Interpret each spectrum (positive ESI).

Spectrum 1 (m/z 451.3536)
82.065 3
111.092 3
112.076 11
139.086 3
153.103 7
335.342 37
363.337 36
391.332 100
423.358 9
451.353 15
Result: The ion is C26H47N2O4+. RT = 1156 s.
Annotated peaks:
- m/z 112.076 C6H10NO+
- m/z 153.103 C8H13N2O+
- m/z 335.342 C22H43N2+
- m/z 363.337 C23H43N2O+ loss of C3H4O3
- m/z 391.332 C24H43N2O2+ loss of C2H4O2
- m/z 423.358 C25H47N2O3+ loss of CO
- m/z 451.353 C26H47N2O4+ (precursor)

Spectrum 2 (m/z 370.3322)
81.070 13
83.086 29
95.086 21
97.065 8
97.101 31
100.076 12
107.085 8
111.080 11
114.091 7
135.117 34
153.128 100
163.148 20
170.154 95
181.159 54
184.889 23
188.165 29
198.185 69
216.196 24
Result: The ion is C22H44NO3+. RT = 1162 s.
Annotated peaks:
- m/z 81.070 C6H9+
- m/z 83.086 C6H11+
- m/z 95.086 C7H11+
- m/z 97.065 C6H9O+
- m/z 97.101 C7H13+
- m/z 100.076 C5H10NO+
- m/z 107.085 C8H11+
- m/z 111.080 C7H11O+
- m/z 114.091 C6H12NO+
- m/z 135.117 C10H15+
- m/z 153.128 C10H17O+
- m/z 163.148 C12H19+
- m/z 170.154 C10H20NO+
- m/z 181.159 C12H21O+
- m/z 188.165 C10H22NO2+
- m/z 198.185 C12H24NO+
- m/z 216.196 C12H26NO2+

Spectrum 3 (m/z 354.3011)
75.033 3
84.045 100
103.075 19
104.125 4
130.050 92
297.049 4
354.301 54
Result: Likely formula C21H39NO3 ([M+H]+, ion C21H40NO3+). RT = 1170 s.
Structure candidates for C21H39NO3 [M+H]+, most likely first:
- hexadecyl (2S)-5-oxopyrrolidine-2-carboxylate, CCCCCCCCCCCCCCCCOC(=O)C1CCC(=O)N1, p=0.48
- none of these, p=0.52
Annotated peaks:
- m/z 84.045 C4H6NO+
- m/z 103.075 C5H11O2+
- m/z 130.050 C5H8NO3+
- m/z 354.301 C21H40NO3+ (precursor)

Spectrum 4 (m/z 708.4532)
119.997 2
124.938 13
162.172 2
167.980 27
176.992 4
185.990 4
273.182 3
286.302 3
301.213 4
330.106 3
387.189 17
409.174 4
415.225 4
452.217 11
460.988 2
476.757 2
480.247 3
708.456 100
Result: No confident match or formula. RT = 1175 s

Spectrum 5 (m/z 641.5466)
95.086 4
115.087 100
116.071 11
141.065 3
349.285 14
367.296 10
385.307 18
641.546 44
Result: Likely formula C37H72N2O6 ([M+H]+, ion C37H73N2O6+). RT = 1178 s.
Annotated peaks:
- m/z 115.087 C5H11N2O+
- m/z 116.071 C5H10NO2+
- m/z 349.285 C21H37N2O2+
- m/z 367.296 C21H39N2O3+
- m/z 385.307 C21H41N2O4+
- m/z 641.546 C37H73N2O6+ (precursor)

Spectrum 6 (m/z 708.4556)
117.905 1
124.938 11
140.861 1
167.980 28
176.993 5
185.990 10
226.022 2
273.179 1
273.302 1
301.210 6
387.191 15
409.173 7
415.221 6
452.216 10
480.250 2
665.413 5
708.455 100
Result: No confident match or formula. RT = 1179 s

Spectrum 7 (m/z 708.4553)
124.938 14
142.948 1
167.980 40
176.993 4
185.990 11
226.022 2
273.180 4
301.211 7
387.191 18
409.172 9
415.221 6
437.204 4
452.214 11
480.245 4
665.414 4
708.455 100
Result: No confident match or formula. RT = 1184 s

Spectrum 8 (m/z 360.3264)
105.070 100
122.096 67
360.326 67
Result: Likely formula C24H41NO ([M+H]+, ion C24H42NO+). RT = 1187 s.
Structure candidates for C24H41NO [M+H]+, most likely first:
- C16 0 N-Acyl 2-phenylethylamine, CCCCCCCCCCCCCCCC(=O)NCCc1ccccc1, p=0.30
- none of these, p=0.70
Annotated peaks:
- m/z 105.070 C8H9+
- m/z 122.096 C8H12N+
- m/z 360.326 C24H42NO+ (precursor)

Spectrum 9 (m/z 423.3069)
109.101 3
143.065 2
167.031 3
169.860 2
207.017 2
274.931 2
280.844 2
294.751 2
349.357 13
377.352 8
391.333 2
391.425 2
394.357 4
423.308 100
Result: No confident match or formula. RT = 1194 s

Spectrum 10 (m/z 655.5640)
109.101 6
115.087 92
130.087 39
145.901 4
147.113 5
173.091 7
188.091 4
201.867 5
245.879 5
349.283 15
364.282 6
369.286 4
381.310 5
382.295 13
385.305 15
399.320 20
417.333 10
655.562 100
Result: Likely formula C38H74N2O6 ([M+H]+, ion C38H75N2O6+). RT = 1198 s.
Annotated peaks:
- m/z 109.101 C8H13+
- m/z 115.087 C5H11N2O+
- m/z 130.087 C6H12NO2+
- m/z 147.113 C6H15N2O2+
- m/z 173.091 C7H13N2O3+
- m/z 349.283 C21H37N2O2+
- m/z 381.310 C22H41N2O3+
- m/z 382.295 C22H40NO4+
- m/z 385.305 C21H41N2O4+
- m/z 399.320 C22H43N2O4+
- m/z 417.333 C22H45N2O5+
- m/z 655.562 C38H75N2O6+ (precursor)

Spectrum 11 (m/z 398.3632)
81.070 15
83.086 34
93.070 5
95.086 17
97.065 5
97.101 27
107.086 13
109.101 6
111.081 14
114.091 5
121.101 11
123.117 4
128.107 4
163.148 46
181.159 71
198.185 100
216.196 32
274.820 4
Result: Likely formula C24H47NO3 ([M+H]+, ion C24H48NO3+). Class: Fatty Acyls. RT = 1200 s.
Structure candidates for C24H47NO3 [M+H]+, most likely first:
- 12-(dodecanoylamino)dodecanoic acid, CCCCCCCCCCCC(=O)NCCCCCCCCCCCC(=O)O, p=0.13
- CCCCCCCCCCCC(=O)OC(CCCCCCCCC)CC(N)=O (in silico), p=0.08
- none of these, p=0.79
Annotated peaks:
- m/z 81.070 C6H9+
- m/z 83.086 C6H11+
- m/z 93.070 C7H9+
- m/z 95.086 C7H11+
- m/z 97.065 C6H9O+
- m/z 97.101 C7H13+
- m/z 107.086 C8H11+
- m/z 109.101 C8H13+
- m/z 111.081 C7H11O+
- m/z 114.091 C6H12NO+
- m/z 121.101 C9H13+
- m/z 123.117 C9H15+
- m/z 163.148 C12H19+
- m/z 181.159 C12H21O+
- m/z 198.185 C12H24NO+
- m/z 216.196 C12H26NO2+

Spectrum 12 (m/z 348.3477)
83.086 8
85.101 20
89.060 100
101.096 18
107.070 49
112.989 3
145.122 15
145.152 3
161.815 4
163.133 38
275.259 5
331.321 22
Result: Likely formula C20H42O3 ([M+NH4]+, ion C20H46NO3+). RT = 1200 s.
Structure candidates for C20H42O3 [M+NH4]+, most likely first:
- 1-[2-(2-butoxyethoxy)ethoxy]dodecane, CCCCCCCCCCCCOCCOCCOCCCC, p=0.44
- none of these, p=0.56
Annotated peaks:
- m/z 83.086 C6H11+
- m/z 85.101 C6H13+
- m/z 101.096 C6H13O+
- m/z 107.070 C4H11O3+
- m/z 145.122 C8H17O2+
- m/z 163.133 C8H19O3+
- m/z 275.259 C16H35O3+ loss of C4H11N
- m/z 331.321 C20H43O3+ loss of NH3

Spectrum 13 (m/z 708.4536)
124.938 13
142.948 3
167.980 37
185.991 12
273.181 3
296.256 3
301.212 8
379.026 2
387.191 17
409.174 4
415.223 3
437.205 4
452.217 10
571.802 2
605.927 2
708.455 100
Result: No annotation. RT = 1203 s

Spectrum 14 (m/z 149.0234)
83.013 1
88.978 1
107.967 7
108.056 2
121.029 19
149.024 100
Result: The ion is C8H5O3+. RT = 1204 s.
Annotated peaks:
- m/z 83.013 C4H3O2+ loss of C4H2O
- m/z 121.029 C7H5O2+ loss of CO
- m/z 149.024 C8H5O3+ (precursor)

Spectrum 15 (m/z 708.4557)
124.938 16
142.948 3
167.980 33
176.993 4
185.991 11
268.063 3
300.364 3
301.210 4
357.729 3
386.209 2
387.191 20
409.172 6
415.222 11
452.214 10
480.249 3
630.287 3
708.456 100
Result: No confident match or formula. RT = 1206 s

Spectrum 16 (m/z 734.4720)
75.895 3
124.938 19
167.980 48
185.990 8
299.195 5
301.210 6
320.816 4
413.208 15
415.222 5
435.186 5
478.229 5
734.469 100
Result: No confident match or formula. RT = 1211 s

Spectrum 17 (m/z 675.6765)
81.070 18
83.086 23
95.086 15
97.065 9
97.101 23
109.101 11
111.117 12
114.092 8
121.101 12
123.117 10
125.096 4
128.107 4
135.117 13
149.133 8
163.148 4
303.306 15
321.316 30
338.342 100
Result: The ion is C44H87N2O2+. RT = 1226 s.
Annotated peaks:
- m/z 81.070 C6H9+
- m/z 83.086 C6H11+
- m/z 95.086 C7H11+
- m/z 97.065 C6H9O+
- m/z 97.101 C7H13+
- m/z 109.101 C8H13+
- m/z 111.117 C8H15+
- m/z 114.092 C6H12NO+
- m/z 121.101 C9H13+
- m/z 123.117 C9H15+
- m/z 128.107 C7H14NO+
- m/z 135.117 C10H15+
- m/z 149.133 C11H17+
- m/z 163.148 C12H19+
- m/z 303.306 C22H39+
- m/z 321.316 C22H41O+
- m/z 338.342 C22H44NO+

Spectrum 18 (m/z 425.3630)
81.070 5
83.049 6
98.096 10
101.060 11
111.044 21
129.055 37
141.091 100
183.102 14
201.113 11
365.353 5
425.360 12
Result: Likely formula C26H48O4 ([M+H]+, ion C26H49O4+). Class: Fatty Acyls. RT = 1226 s.
Annotated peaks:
- m/z 81.070 C6H9+
- m/z 83.049 C5H7O+
- m/z 101.060 C5H9O2+
- m/z 111.044 C6H7O2+
- m/z 129.055 C6H9O3+
- m/z 141.091 C8H13O2+
- m/z 183.102 C10H15O3+
- m/z 201.113 C10H17O4+
- m/z 425.360 C26H49O4+ (precursor)

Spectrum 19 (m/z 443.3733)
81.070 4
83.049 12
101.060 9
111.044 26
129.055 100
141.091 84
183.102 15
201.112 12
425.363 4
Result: Likely formula C26H50O5 ([M+H]+, ion C26H51O5+). Class: Fatty Acyls. RT = 1227 s.
Annotated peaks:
- m/z 81.070 C6H9+
- m/z 83.049 C5H7O+
- m/z 101.060 C5H9O2+
- m/z 111.044 C6H7O2+
- m/z 129.055 C6H9O3+
- m/z 141.091 C8H13O2+
- m/z 183.102 C10H15O3+
- m/z 201.112 C10H17O4+
- m/z 425.363 C26H49O4+ loss of H2O

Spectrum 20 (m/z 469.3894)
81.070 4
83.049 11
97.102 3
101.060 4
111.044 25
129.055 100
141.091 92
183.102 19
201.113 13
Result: Formula only (level 4): C28H52O5, [M+H]+. RT = 1230 s.
Annotated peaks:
- m/z 83.049 C5H7O+
- m/z 111.044 C6H7O2+
- m/z 129.055 C6H9O3+
- m/z 141.091 C8H13O2+
- m/z 183.102 C10H15O3+
- m/z 201.113 C10H17O4+

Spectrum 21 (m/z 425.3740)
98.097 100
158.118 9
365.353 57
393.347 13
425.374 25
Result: The ion is C25H49N2O3+. Class: Carboxylic acids and derivatives. RT = 1236 s.
Annotated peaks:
- m/z 98.097 C6H12N+
- m/z 158.118 C8H16NO2+
- m/z 365.353 C23H45N2O+ loss of C2H4O2
- m/z 393.347 C24H45N2O2+ loss of CH4O
- m/z 425.374 C25H49N2O3+ (precursor)

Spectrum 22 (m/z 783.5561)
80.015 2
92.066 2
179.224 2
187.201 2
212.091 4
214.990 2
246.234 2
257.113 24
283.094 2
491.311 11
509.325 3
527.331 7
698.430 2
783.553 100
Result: Not annotated. RT = 1282 s

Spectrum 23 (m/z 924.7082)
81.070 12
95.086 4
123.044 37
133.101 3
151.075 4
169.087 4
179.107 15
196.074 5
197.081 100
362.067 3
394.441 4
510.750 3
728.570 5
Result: No confident match or formula. RT = 1287 s

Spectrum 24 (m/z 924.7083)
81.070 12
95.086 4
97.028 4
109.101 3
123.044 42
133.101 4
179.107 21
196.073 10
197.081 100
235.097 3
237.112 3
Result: Unknown. RT = 1296 s

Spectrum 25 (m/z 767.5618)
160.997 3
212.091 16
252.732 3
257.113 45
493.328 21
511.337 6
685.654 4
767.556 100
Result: Unassigned. RT = 1300 s

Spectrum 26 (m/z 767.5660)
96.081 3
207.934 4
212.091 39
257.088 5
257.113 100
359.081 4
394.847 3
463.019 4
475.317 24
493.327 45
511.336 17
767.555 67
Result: Unknown. RT = 1302 s

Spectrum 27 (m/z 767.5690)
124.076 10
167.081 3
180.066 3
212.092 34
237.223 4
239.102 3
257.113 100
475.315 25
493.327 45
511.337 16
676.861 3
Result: Not annotated. RT = 1302 s

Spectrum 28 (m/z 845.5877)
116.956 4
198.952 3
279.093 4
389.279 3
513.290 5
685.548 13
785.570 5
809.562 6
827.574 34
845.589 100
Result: Not annotated. RT = 1306 s

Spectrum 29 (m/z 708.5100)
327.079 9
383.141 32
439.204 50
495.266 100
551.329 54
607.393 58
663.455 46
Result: Unassigned. RT = 1320 s

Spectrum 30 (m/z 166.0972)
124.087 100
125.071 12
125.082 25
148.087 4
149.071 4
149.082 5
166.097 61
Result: Likely formula C8H11N3O ([M+H]+, ion C8H12N3O+). RT = 1321 s.
Structure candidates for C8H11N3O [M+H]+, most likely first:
- N-(2,5-dimethylpyrimidin-4-yl)acetamide, CC(=O)Nc1nc(C)ncc1C (in silico), p=0.09
- CC(=O)Nc1cnc(C)nc1C (in silico), p=0.04
- CC(=O)Nc1nc(C)cnc1C (in silico), p=0.04
- none of these, p=0.83
Annotated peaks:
- m/z 124.087 C6H10N3+ loss of C2H2O
- m/z 125.071 C6H9N2O+ loss of C2H3N
- m/z 166.097 C8H12N3O+ (precursor)

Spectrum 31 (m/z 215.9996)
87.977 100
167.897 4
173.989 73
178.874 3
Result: No annotation. RT = 1331 s

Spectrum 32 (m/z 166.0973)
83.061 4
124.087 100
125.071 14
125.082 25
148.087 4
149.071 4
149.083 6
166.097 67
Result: Likely formula C8H11N3O ([M+H]+, ion C8H12N3O+). RT = 1360 s.
Structure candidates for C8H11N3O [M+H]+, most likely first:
- N-(2,5-dimethylpyrimidin-4-yl)acetamide, CC(=O)Nc1nc(C)ncc1C (in silico), p=0.09
- CC(=O)Nc1cnc(C)nc1C (in silico), p=0.04
- CC(=O)Nc1nc(C)cnc1C (in silico), p=0.04
- none of these, p=0.83
Annotated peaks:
- m/z 83.061 C4H7N2+ loss of C4H5NO
- m/z 124.087 C6H10N3+ loss of C2H2O
- m/z 125.071 C6H9N2O+ loss of C2H3N
- m/z 166.097 C8H12N3O+ (precursor)

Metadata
Organism: Serratia plymuthica
MS platform: Q-Exactive
Preparation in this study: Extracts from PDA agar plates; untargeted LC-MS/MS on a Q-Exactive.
Medium: PDA agar
Treatment: monoculture
Project: Fusarium - Serratia Interaction
